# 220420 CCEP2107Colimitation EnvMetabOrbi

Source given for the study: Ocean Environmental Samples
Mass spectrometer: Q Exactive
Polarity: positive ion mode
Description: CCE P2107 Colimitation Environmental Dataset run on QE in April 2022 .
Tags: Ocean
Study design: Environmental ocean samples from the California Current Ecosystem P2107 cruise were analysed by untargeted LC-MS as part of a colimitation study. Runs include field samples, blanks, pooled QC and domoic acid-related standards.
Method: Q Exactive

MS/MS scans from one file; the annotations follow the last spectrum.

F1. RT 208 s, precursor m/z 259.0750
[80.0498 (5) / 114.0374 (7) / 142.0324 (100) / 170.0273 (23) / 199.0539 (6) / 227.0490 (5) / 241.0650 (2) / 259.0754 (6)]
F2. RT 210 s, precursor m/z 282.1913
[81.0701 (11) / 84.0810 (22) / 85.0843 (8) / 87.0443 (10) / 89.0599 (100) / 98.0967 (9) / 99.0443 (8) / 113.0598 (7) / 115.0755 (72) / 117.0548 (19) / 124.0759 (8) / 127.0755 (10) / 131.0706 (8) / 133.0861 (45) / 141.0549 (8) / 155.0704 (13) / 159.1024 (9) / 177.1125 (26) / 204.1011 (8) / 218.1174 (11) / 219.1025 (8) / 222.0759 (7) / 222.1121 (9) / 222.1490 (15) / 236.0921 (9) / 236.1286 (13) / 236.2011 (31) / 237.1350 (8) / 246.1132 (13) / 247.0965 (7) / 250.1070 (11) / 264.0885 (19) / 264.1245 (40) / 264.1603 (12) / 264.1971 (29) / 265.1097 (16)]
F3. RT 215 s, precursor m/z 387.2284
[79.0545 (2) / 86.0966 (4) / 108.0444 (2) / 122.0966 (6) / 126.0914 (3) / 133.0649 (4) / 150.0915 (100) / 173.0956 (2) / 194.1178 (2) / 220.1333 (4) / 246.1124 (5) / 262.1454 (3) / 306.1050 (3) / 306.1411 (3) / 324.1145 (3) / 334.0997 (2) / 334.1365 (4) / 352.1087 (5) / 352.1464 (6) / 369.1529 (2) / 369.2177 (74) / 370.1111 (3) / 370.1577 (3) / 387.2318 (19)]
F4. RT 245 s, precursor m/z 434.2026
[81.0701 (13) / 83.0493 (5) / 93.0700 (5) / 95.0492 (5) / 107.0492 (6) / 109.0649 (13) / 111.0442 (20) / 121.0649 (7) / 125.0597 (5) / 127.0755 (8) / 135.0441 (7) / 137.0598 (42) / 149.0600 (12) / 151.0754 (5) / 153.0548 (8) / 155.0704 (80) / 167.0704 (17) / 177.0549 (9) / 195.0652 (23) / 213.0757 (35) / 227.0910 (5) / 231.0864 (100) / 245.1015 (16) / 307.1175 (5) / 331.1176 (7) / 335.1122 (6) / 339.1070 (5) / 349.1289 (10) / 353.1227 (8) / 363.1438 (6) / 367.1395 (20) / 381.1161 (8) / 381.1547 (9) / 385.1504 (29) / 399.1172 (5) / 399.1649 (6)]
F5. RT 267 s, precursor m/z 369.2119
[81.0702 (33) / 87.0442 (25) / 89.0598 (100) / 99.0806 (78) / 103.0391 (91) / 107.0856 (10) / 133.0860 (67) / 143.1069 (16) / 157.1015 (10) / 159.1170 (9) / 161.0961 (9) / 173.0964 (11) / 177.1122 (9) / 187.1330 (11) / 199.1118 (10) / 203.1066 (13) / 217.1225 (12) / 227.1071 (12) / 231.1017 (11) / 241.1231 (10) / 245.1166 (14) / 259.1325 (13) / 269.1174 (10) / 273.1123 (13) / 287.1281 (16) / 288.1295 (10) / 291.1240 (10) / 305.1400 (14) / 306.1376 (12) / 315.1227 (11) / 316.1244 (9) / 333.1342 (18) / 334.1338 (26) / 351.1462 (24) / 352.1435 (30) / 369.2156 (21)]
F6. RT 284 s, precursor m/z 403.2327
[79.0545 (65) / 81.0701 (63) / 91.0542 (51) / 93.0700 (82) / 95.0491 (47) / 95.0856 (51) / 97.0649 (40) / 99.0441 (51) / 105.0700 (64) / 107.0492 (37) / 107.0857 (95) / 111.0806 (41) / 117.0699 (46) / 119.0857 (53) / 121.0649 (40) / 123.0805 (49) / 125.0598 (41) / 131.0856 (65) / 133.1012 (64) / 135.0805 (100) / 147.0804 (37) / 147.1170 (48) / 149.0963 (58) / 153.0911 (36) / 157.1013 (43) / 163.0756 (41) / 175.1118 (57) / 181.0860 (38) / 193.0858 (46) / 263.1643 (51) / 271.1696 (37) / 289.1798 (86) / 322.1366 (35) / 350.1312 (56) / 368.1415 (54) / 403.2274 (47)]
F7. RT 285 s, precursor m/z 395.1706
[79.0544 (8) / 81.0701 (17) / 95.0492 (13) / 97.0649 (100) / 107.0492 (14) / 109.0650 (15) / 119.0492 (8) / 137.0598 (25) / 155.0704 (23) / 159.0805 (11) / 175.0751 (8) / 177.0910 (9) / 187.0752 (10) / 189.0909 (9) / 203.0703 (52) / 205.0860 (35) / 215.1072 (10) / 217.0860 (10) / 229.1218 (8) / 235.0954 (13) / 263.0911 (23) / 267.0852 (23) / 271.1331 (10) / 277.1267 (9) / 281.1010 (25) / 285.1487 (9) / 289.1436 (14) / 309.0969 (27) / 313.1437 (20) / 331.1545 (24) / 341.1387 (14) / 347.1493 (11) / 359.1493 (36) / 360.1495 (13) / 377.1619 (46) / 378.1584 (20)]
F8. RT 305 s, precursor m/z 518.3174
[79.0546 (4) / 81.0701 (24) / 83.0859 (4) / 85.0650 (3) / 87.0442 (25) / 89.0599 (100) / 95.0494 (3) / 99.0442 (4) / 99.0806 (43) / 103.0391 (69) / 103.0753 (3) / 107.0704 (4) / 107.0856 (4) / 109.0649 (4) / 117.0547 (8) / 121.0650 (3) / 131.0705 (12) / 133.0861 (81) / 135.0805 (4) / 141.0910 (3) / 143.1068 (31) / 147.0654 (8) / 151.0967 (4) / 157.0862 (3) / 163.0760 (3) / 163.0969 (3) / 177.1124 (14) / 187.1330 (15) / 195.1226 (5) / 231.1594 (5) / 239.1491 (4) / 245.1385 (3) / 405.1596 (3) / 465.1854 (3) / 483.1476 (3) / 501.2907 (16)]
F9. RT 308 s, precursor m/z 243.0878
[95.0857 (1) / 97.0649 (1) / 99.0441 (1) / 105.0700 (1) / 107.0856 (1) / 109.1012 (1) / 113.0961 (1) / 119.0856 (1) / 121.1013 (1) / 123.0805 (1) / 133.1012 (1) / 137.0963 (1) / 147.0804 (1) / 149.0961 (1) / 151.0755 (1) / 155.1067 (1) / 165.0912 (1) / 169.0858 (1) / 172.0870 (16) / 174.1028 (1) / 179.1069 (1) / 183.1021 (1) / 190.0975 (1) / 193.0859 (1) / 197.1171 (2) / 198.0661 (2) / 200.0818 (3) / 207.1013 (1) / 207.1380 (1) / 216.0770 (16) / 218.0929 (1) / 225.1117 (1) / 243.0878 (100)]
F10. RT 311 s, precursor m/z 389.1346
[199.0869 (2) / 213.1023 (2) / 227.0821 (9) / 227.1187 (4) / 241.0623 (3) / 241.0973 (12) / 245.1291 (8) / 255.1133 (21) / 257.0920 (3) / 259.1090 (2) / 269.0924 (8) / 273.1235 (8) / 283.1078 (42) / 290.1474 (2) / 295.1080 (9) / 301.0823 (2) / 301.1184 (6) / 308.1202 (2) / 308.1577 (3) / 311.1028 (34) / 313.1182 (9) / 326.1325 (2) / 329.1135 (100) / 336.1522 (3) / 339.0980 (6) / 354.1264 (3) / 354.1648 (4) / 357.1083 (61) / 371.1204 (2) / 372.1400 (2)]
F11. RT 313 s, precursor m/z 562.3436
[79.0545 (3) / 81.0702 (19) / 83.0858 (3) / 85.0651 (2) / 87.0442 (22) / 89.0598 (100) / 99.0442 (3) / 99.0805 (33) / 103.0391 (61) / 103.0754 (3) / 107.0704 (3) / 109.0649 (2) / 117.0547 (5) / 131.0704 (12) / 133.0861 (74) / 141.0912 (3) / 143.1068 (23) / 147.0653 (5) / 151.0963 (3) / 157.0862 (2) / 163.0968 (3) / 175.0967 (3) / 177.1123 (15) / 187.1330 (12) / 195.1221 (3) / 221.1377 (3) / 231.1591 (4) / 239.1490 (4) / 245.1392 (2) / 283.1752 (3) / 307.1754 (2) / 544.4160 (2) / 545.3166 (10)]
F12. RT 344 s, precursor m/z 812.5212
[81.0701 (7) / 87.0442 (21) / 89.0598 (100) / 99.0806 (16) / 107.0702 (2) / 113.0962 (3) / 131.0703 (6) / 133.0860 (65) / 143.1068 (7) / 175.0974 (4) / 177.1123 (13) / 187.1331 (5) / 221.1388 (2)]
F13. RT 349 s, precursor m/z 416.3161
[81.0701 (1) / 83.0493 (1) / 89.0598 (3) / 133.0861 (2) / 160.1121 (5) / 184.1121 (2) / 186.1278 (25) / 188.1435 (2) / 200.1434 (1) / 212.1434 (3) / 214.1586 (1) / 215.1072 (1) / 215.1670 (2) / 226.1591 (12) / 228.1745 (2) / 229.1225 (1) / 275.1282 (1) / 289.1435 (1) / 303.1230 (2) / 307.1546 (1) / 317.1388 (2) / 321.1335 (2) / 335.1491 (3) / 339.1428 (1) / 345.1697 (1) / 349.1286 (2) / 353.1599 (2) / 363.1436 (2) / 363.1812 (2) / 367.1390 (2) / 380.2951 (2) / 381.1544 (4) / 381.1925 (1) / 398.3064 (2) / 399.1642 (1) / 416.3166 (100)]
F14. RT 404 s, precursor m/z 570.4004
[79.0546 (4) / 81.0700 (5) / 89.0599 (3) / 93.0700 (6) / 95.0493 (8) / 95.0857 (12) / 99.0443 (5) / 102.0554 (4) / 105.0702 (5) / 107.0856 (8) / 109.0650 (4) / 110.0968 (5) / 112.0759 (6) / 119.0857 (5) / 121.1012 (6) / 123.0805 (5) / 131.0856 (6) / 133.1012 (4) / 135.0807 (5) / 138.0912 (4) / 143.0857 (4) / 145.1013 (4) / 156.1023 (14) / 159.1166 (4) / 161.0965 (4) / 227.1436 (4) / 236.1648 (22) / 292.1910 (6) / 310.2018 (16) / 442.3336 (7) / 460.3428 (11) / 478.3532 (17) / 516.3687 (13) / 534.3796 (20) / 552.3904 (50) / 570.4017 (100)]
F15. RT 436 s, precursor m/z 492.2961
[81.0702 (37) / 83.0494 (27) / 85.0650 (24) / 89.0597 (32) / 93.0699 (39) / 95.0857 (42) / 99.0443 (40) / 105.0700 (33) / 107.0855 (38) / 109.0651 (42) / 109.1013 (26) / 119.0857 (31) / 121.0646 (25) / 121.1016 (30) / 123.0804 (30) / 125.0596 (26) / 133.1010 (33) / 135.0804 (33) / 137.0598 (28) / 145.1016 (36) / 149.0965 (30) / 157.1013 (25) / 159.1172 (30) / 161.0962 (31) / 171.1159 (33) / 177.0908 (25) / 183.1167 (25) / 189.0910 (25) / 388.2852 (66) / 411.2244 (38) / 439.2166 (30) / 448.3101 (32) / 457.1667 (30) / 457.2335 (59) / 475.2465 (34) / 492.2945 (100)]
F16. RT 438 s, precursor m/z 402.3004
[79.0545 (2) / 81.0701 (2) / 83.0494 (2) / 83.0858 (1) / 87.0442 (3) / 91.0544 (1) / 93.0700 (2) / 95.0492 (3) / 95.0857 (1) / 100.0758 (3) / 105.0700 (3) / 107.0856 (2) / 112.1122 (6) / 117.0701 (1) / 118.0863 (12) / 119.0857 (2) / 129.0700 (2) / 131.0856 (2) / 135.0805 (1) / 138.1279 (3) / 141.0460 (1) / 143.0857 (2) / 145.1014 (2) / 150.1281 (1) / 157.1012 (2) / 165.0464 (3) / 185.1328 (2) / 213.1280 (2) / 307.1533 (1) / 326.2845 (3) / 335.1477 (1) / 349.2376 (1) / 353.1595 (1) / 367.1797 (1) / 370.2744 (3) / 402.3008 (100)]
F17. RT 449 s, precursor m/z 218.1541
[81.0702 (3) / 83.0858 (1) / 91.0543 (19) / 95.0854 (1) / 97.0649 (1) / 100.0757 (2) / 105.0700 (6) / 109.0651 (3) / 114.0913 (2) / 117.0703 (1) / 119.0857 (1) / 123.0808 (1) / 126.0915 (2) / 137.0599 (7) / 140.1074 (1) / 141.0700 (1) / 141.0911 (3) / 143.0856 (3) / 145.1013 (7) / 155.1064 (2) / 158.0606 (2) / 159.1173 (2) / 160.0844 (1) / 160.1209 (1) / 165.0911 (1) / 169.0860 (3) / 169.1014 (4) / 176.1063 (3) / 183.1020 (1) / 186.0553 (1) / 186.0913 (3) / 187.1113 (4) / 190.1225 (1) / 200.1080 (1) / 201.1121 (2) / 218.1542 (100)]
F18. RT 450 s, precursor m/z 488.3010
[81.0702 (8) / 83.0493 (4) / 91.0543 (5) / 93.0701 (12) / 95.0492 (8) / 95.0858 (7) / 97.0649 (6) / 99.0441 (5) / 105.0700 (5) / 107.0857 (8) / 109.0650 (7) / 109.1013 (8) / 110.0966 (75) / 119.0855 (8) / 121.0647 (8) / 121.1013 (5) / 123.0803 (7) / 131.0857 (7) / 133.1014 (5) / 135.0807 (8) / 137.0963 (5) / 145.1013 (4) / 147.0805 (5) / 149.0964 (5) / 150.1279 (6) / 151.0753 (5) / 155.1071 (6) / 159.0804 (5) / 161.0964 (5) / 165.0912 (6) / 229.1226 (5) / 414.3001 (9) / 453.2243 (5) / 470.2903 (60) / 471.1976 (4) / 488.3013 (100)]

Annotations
F1 (259.0750): C10H15N2O4S+; most likely C10H14N2O4S as [M+H]+. No structure assigned. Likely class: Carboxylic acids and derivatives.
Annotated peaks: 259.0754: C10H15N2O4S+ precursor; 227.0490: C9H11N2O3S+ (CH4O lost); 199.0539: C8H11N2O2S+ (C2H4O2 lost); 170.0273: C7H8NO2S+ (C3H7NO2 lost); 142.0324: C6H8NOS+; 114.0374: C5H8NS+; 80.0498: C5H6N+
F2 (282.1913): Composition C12H28NO6+; not identified further.
Annotated peaks: 177.1125: C8H17O4+; 155.0704: C8H11O3+; 141.0549: C7H9O3+; 131.0706: C6H11O3+; 127.0755: C7H11O2+; 117.0548: C5H9O3+; 115.0755: C6H11O2+; 113.0598: C6H9O2+; 99.0443: C5H7O2+; 89.0599: C4H9O2+; 87.0443: C4H7O2+; 81.0701: C6H9+
F3 (387.2284): C22H31N2O4+; most likely C22H30N2O4 as [M+H]+. No structure assigned.
Annotated peaks: 387.2318: C22H31N2O4+ precursor; 369.2177: C22H29N2O3+ (H2O lost); 246.1124: C14H16NO3+; 150.0915: C9H12NO+; 122.0966: C8H12N+; 86.0966: C5H12N+
F4 (434.2026): C19H32NO10+; most likely C19H28O10 as [M+NH4]+. No structure assigned.
Annotated peaks: 399.1649: C19H27O9+ (H2O + NH3 lost); 385.1504: C18H25O9+ (CH7NO lost); 381.1547: C19H25O8+ (2 H2O + NH3 lost); 367.1395: C18H23O8+ (CH9NO2 lost); 363.1438: C19H23O7+ (H9NO3 lost); 353.1227: C17H21O8+ (C2H11NO2 lost); 349.1289: C18H21O7+ (CH11NO3 lost); 339.1070: C16H19O8+ (C3H13NO2 lost); 335.1122: C17H19O7+ (C2H13NO3 lost); 331.1176: C18H19O6+; 307.1175: C16H19O6+; 245.1015: C11H17O6+; 231.0864: C10H15O6+; 227.0910: C11H15O5+; 213.0757: C10H13O5+; 195.0652: C10H11O4+; 177.0549: C10H9O3+; 167.0704: C9H11O3+; 155.0704: C8H11O3+; 153.0548: C8H9O3+; 151.0754: C9H11O2+; 149.0600: C9H9O2+; 137.0598: C8H9O2+; 135.0441: C8H7O2+; 127.0755: C7H11O2+; 125.0597: C7H9O2+; 121.0649: C8H9O+; 111.0442: C6H7O2+; 109.0649: C7H9O+; 107.0492: C7H7O+; 95.0492: C6H7O+; 93.0700: C7H9+; 83.0493: C5H7O+; 81.0701: C6H9+
F5 (369.2119): C16H33O9+; most likely C16H32O9 as [M+H]+. No structure assigned.
Annotated peaks: 369.2156: C16H33O9+ precursor; 199.1118: C14H15O+; 187.1330: C10H19O3+; 177.1122: C8H17O4+; 173.0964: C12H13O+; 161.0961: C11H13O+; 159.1170: C12H15+; 157.1015: C12H13+; 143.1069: C8H15O2+; 107.0856: C8H11+; 103.0391: C4H7O3+; 99.0806: C6H11O+; 89.0598: C4H9O2+; 87.0442: C4H7O2+; 81.0702: C6H9+
F6 (403.2327): C20H35O8+; most likely C20H34O8 as [M+H]+. No structure assigned.
Annotated peaks: 289.1798: C18H25O3+; 271.1696: C18H23O2+; 193.0858: C11H13O3+; 181.0860: C10H13O3+; 175.1118: C12H15O+; 163.0756: C10H11O2+; 157.1013: C12H13+; 153.0911: C9H13O2+; 149.0963: C10H13O+; 147.1170: C11H15+; 147.0804: C10H11O+; 135.0805: C9H11O+; 131.0856: C10H11+; 125.0598: C7H9O2+; 123.0805: C8H11O+; 121.0649: C8H9O+; 119.0857: C9H11+; 117.0699: C9H9+; 111.0806: C7H11O+; 107.0857: C8H11+; 107.0492: C7H7O+; 105.0700: C8H9+; 99.0441: C5H7O2+; 97.0649: C6H9O+; 95.0856: C7H11+; 95.0491: C6H7O+; 93.0700: C7H9+; 91.0542: C7H7+; 81.0701: C6H9+; 79.0545: C6H7+
F7 (395.1706): C20H27O8+; most likely C20H26O8 as [M+H]+. No structure assigned.
Annotated peaks: 359.1493: C20H23O6+ (2 H2O lost); 347.1493: C19H23O6+ (CH4O2 lost); 341.1387: C20H21O5+ (3 H2O lost); 331.1545: C19H23O5+ (CH2O2 + H2O lost); 313.1437: C19H21O4+ (CH6O4 lost); 309.0969: C15H17O7+ (C5H10O lost); 289.1436: C17H21O4+; 285.1487: C18H21O3+; 271.1331: C17H19O3+; 263.0911: C14H15O5+; 229.1218: C15H17O2+; 217.0860: C13H13O3+; 215.1072: C14H15O2+; 205.0860: C12H13O3+; 203.0703: C12H11O3+; 189.0909: C12H13O2+; 187.0752: C12H11O2+; 177.0910: C11H13O2+; 175.0751: C11H11O2+; 159.0805: C11H11O+; 155.0704: C8H11O3+; 137.0598: C8H9O2+; 119.0492: C8H7O+; 109.0650: C7H9O+; 107.0492: C7H7O+; 97.0649: C6H9O+; 95.0492: C6H7O+; 81.0701: C6H9+; 79.0544: C6H7+
F8 (518.3174): C22H48NO12+; most likely C22H44O12 as [M+NH4]+. No structure assigned.
Annotated peaks: 501.2907: C22H45O12+ (NH3 lost); 231.1594: C12H23O4+; 195.1226: C8H19O5+; 187.1330: C10H19O3+; 177.1124: C8H17O4+; 151.0967: C6H15O4+; 147.0654: C6H11O4+; 143.1068: C8H15O2+; 131.0705: C6H11O3+; 117.0547: C5H9O3+; 107.0704: C4H11O3+; 103.0391: C4H7O3+; 99.0806: C6H11O+; 89.0599: C4H9O2+; 87.0442: C4H7O2+; 81.0701: C6H9+
F9 (243.0878): C12H10N4O2, seen as [M+H]+; assigned to lumichrome, Cc1cc2nc3[nH]c(=O)[nH]c(=O)c3nc2cc1C. Likely class: Pteridines and derivatives.
Annotated peaks: 243.0878: C12H11N4O2+ precursor; 216.0770: C11H10N3O2+ (HCN lost); 200.0818: C11H10N3O+ (HNCO lost); 198.0661: C11H8N3O+ (CH3NO lost); 172.0870: C10H10N3+ (C2HNO2 lost); 147.0804: C10H11O+ (C2N4O lost); 119.0856: C9H11+
Chance of each structure for C12H10N4O2 [M+H]+: lumichrome, Cc1cc2nc3[nH]c(=O)[nH]c(=O)c3nc2cc1C: 0.91; other: 0.09
F10 (389.1346): C19H21N2O7+; most likely C19H20N2O7 as [M+H]+. No structure assigned.
Annotated peaks: 357.1083: C18H17N2O6+ (CH4O lost); 339.0980: C18H15N2O5+ (CH6O2 lost); 329.1135: C17H17N2O5+ (C2H4O2 lost); 313.1182: C17H17N2O4+ (C2H4O3 lost); 311.1028: C17H15N2O4+ (C2H6O3 lost); 301.1184: C16H17N2O4+ (C3H4O3 lost); 295.1080: C17H15N2O3+ (C2H6O4 lost); 283.1078: C16H15N2O3+; 273.1235: C15H17N2O3+; 269.0924: C15H13N2O3+; 255.1133: C15H15N2O2+; 245.1291: C14H17N2O2+; 241.0973: C14H13N2O2+; 227.0821: C13H11N2O2+
F11 (562.3436): C24H52NO13+; most likely C24H48O13 as [M+NH4]+. No structure assigned.
Annotated peaks: 545.3166: C24H49O13+ (NH3 lost); 239.1490: C10H23O6+; 187.1330: C10H19O3+; 177.1123: C8H17O4+; 147.0653: C6H11O4+; 143.1068: C8H15O2+; 131.0704: C6H11O3+; 117.0547: C5H9O3+; 103.0391: C4H7O3+; 99.0805: C6H11O+; 89.0598: C4H9O2+; 87.0442: C4H7O2+; 81.0702: C6H9+
F12 (812.5212): C36H78NO18+; most likely C36H74O18 as [M+NH4]+. No structure assigned.
Annotated peaks: 187.1331: C10H19O3+; 177.1123: C8H17O4+; 143.1068: C8H15O2+; 131.0703: C6H11O3+; 99.0806: C6H11O+; 89.0598: C4H9O2+; 87.0442: C4H7O2+; 81.0701: C6H9+
Chance of each structure for C36H74O18 [M+NH4]+: CCC(COCCOCCOCCOCCOCCO)(COCCOCCOCCOCCOCCO)COCCOCCOCCOCCOCCO: 0.30; CCC(COCCOCCOCCOCCO)(COCCOCCOCCOCCO)COCCOCCOCCOCCOCCOCCOCCO (in silico): 0.05; CCC(CO)(COCCOCCOCCOCCOCCOCCOCCO)COCCOCCOCCOCCOCCOCCOCCOCCO (in silico): 0.04; other: 0.61
F13 (416.3161): Composition C26H42NO3+; not identified further.
Annotated peaks: 416.3166: C26H42NO3+ precursor; 398.3064: C26H40NO2+ (H2O lost); 380.2951: C26H38NO+ (2 H2O lost); 229.1225: C15H17O2+; 228.1745: C16H22N+; 226.1591: C16H20N+; 215.1072: C14H15O2+; 214.1586: C15H20N+; 212.1434: C15H18N+; 200.1434: C14H18N+; 188.1435: C13H18N+; 186.1278: C13H16N+; 184.1121: C13H14N+; 160.1121: C11H14N+; 83.0493: C5H7O+; 81.0701: C6H9+
F14 (570.4004): C31H56NO8+; most likely C31H55NO8 as [M+H]+. No structure assigned.
Annotated peaks: 570.4017: C31H56NO8+ precursor; 552.3904: C31H54NO7+ (H2O lost); 534.3796: C31H52NO6+ (2 H2O lost); 516.3687: C31H50NO5+ (3 H2O lost); 478.3532: C28H48NO5+ (C3H8O3 lost); 460.3428: C28H46NO4+; 310.2018: C17H28NO4+; 292.1910: C17H26NO3+; 236.1648: C14H22NO2+; 227.1436: C16H19O+; 161.0965: C11H13O+; 159.1166: C12H15+; 156.1023: C8H14NO2+; 143.0857: C11H11+; 138.0912: C8H12NO+; 135.0807: C9H11O+; 131.0856: C10H11+; 123.0805: C8H11O+; 119.0857: C9H11+; 112.0759: C6H10NO+; 110.0968: C7H12N+; 109.0650: C7H9O+; 107.0856: C8H11+; 105.0702: C8H9+; 102.0554: C4H8NO2+; 99.0443: C5H7O2+; 95.0857: C7H11+; 95.0493: C6H7O+; 93.0700: C7H9+; 81.0700: C6H9+; 79.0546: C6H7+
F15 (492.2961): Composition C27H42NO7+; not identified further.
Annotated peaks: 492.2945: C27H42NO7+ precursor; 411.2244: C21H33NO7+•; 388.2852: C24H38NO3+; 189.0910: C12H13O2+; 183.1167: C14H15+; 177.0908: C11H13O2+; 161.0962: C11H13O+; 159.1172: C12H15+; 157.1013: C12H13+; 149.0965: C10H13O+; 137.0598: C8H9O2+; 135.0804: C9H11O+; 125.0596: C7H9O2+; 123.0804: C8H11O+; 121.0646: C8H9O+; 119.0857: C9H11+; 109.1013: C8H13+; 109.0651: C7H9O+; 107.0855: C8H11+; 105.0700: C8H9+; 99.0443: C5H7O2+; 95.0857: C7H11+; 93.0699: C7H9+; 85.0650: C5H9O+; 83.0494: C5H7O+; 81.0702: C6H9+
F16 (402.3004): Composition C25H40NO3+; not identified further.
Annotated peaks: 402.3008: C25H40NO3+ precursor; 370.2744: C24H36NO2+ (CH4O lost); 326.2845: C23H36N+ (C2H4O3 lost); 213.1280: C15H17O+; 185.1328: C14H17+; 157.1012: C12H13+; 150.1281: C10H16N+; 143.0857: C11H11+; 138.1279: C9H16N+; 135.0805: C9H11O+; 131.0856: C10H11+; 129.0700: C10H9+; 119.0857: C9H11+; 118.0863: C5H12NO2+; 117.0701: C9H9+; 112.1122: C7H14N+; 107.0856: C8H11+; 105.0700: C8H9+; 100.0758: C5H10NO+; 95.0857: C7H11+; 95.0492: C6H7O+; 93.0700: C7H9+; 91.0544: C7H7+; 87.0442: C4H7O2+; 83.0858: C6H11+; 83.0494: C5H7O+; 81.0701: C6H9+; 79.0545: C6H7+
F17 (218.1541): Composition C14H20NO+; not identified further.
Annotated peaks: 218.1542: C14H20NO+ precursor; 190.1225: C12H16NO+ (C2H4 lost); 187.1113: C13H15O+ (CH5N lost); 176.1063: C11H14NO+ (C3H6 lost); 169.1014: C13H13+ (CH7NO lost); 159.1173: C12H15+ (C2H5NO lost); 143.0856: C11H11+ (C3H9NO lost); 140.1074: C8H14NO+ (C6H6 lost); 126.0915: C7H12NO+ (C7H8 lost); 119.0857: C9H11+ (C5H9NO lost); 117.0703: C9H9+; 114.0913: C6H12NO+; 109.0651: C7H9O+; 105.0700: C8H9+; 100.0757: C5H10NO+; 91.0543: C7H7+; 83.0858: C6H11+; 81.0702: C6H9+
F18 (488.3010): Composition C28H42NO6+; not identified further.
Annotated peaks: 488.3013: C28H42NO6+ precursor; 470.2903: C28H40NO5+ (H2O lost); 414.3001: C26H40NO3+ (C2H2O3 lost); 229.1226: C15H17O2+; 165.0912: C10H13O2+; 161.0964: C11H13O+; 159.0804: C11H11O+; 155.1071: C9H15O2+; 151.0753: C9H11O2+; 150.1279: C10H16N+; 149.0964: C10H13O+; 147.0805: C10H11O+; 137.0963: C9H13O+; 135.0807: C9H11O+; 131.0857: C10H11+; 123.0803: C8H11O+; 121.0647: C8H9O+; 119.0855: C9H11+; 110.0966: C7H12N+; 109.1013: C8H13+; 109.0650: C7H9O+; 107.0857: C8H11+; 105.0700: C8H9+; 99.0441: C5H7O2+; 97.0649: C6H9O+; 95.0858: C7H11+; 95.0492: C6H7O+; 93.0701: C7H9+; 91.0543: C7H7+; 83.0493: C5H7O+; 81.0702: C6H9+
